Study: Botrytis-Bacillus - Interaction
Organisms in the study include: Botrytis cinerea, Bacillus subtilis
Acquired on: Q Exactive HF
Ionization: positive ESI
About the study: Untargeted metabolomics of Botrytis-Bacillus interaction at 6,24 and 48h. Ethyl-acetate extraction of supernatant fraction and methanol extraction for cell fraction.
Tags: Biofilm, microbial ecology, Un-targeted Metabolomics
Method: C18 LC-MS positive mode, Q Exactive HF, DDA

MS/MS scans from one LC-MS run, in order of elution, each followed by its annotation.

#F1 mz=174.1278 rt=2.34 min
# ++++ (>60%)
174.128 [C12H16N+ (precursor)]
# +++ (25-60%)
132.081 [C9H10N+ (C3H6 lost)]
# ++ (5-25%)
60.045 / 118.065 [C8H8N+ (C4H8 lost)] / 130.065 [C9H8N+ (C3H8 lost)] / 131.073 [C9H9N+•] / 144.081 [C10H10N+ (C2H6 lost)] / 159.104 [C11H13N+•]
# + (<5%)
56.939 / 75.896 / 87.064 / 88.022 / 156.081 / 169.036
ID: C12H16N+; most likely C12H15N as [M+H]+. No structure assigned.
Possible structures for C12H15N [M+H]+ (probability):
- 0.39 2,2,4-Trimethyl-1,2-dihydroquinoline, CC1=CC(C)(C)Nc2ccccc21
- 0.61 none of these

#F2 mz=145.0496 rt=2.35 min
# ++++ (>60%)
99.044 [C5H7O2+ (CH2O2 lost)]
# +++ (25-60%)
71.050 [C4H7O+ (C2H2O3 lost)]
# ++ (5-25%)
53.039 [C4H5+ (C2H4O4 lost)] / 81.034 [C5H5O+ (CH2O2 + H2O lost)] / 85.029 [C4H5O2+ (C2H4O2 lost)] / 100.112 / 115.054 / 117.070 / 121.966 / 122.019 / 127.039 [C6H7O3+ (H2O lost)] / 145.049 [C6H9O4+ (precursor)]
# + (<5%)
57.034 / 71.012
ID: Composition C6H9O4+; not identified further. Possibly formed in the source.

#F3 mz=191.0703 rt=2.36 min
# ++++ (>60%)
117.070 [C9H9+ (C2H2O3 lost)]
# ++ (5-25%)
115.054 [C9H7+ (C2H4O3 lost)] / 116.966 / 139.982 / 145.065 [C10H9O+ (CH2O2 lost)] / 167.977 / 191.070 [C11H11O3+ (precursor)]
# + (<5%)
91.054 [C7H7+ (C4H4O3 lost)]
ID: Composition C11H11O3+; not identified further.

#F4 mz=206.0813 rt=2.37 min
# ++++ (>60%)
206.081 [C11H12NO3+ (precursor)]
# +++ (25-60%)
150.055 [C8H8NO2+ (C3H4O lost)]
# ++ (5-25%)
88.022 / 107.049 [C7H7O+ (C4H5NO2 lost)] / 108.053 / 112.040 [C5H6NO2+ (C6H6O lost)] / 116.053 / 140.034 [C6H6NO3+ (C5H6 lost)] / 143.086 / 147.080 [C10H11O+ (CHNO2 lost)] / 160.076 [C10H10NO+ (CH2O2 lost)] / 161.096 / 178.086 [C10H12NO2+ (CO lost)] / 189.054 [C11H9O3+ (NH3 lost)]
# + (<5%)
94.029 [C5H4NO+ (C6H8O2 lost)] / 164.106 / 171.081 / 188.071 [C11H10NO2+ (H2O lost)]
ID: Composition C11H12NO3+; not identified further.

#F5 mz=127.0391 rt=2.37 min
# ++++ (>60%)
109.029 [C6H5O2+ (H2O lost)]
# +++ (25-60%)
81.034 [C5H5O+ (CH2O2 lost)] / 127.039 [C6H7O3+ (precursor)]
# ++ (5-25%)
53.039 [C4H5+ (C2H2O3 lost)] / 55.019 [C3H3O+ (C3H4O2 lost)] / 71.050 [C4H7O+ (C2O2 lost)]
# + (<5%)
81.070
ID: Composition C6H7O3+; not identified further.
